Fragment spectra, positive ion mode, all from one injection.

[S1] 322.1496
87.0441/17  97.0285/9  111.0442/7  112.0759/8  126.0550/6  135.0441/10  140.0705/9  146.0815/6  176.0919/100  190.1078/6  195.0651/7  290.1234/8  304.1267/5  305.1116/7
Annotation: Best ion formula, uncertain: C13H24NO8+. (p = 0.84). Eluted at 1.0 min.
Peaks:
290.1234 C12H20NO7+ (loss of CH4O)
195.0651 C10H11O4+
190.1078 C8H16NO4+
176.0919 C7H14NO4+
146.0815 C6H12NO3+
140.0705 C7H10NO2+
135.0441 C8H7O2+
126.0550 C6H8NO2+
112.0759 C6H10NO+
111.0442 C6H7O2+
97.0285 C5H5O2+
87.0441 C4H7O2+

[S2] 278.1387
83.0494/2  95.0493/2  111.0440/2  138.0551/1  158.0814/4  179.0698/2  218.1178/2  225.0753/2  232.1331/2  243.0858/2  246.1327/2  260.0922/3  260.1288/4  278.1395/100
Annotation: Ion formula C15H20NO4+; adduct and structure open. (p = 0.99). Eluted at 1.0 min.
Peaks:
278.1395 C15H20NO4+ (precursor)
260.1288 C15H18NO3+ (loss of H2O)
232.1331 C14H18NO2+ (loss of CH2O2)
218.1178 C13H16NO2+ (loss of C2H4O2)
179.0698 C10H11O3+ (loss of C5H9NO)
158.0814 C7H12NO3+
138.0551 C7H8NO2+
111.0440 C6H7O2+
95.0493 C6H7O+
83.0494 C5H7O+

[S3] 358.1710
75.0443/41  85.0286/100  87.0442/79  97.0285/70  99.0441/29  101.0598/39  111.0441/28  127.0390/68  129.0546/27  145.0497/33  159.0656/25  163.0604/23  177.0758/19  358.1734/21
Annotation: C13H28NO10+; most likely C13H24O10 as [M+NH4]+. No structure assigned. Class: Organooxygen compounds. (p = 0.98). Eluted at 1.0 min.
Peaks:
358.1734 C13H28NO10+ (precursor)
177.0758 C7H13O5+
163.0604 C6H11O5+
159.0656 C7H11O4+
145.0497 C6H9O4+
129.0546 C6H9O3+
127.0390 C6H7O3+
111.0441 C6H7O2+
101.0598 C5H9O2+
99.0441 C5H7O2+
97.0285 C5H5O2+
87.0442 C4H7O2+
85.0286 C4H5O2+
75.0443 C3H7O2+

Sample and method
Source given for the study: environmental samples
Acquired on: Q Exactive
Preparation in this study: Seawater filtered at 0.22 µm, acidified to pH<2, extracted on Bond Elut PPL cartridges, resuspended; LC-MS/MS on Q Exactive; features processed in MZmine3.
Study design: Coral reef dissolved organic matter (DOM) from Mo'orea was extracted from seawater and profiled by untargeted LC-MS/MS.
Setting: coral reef, Mo'orea
Material: seawater DOM (PPL extract)
Method: Q Exactive LC-MS/MS, PPL extract
Project: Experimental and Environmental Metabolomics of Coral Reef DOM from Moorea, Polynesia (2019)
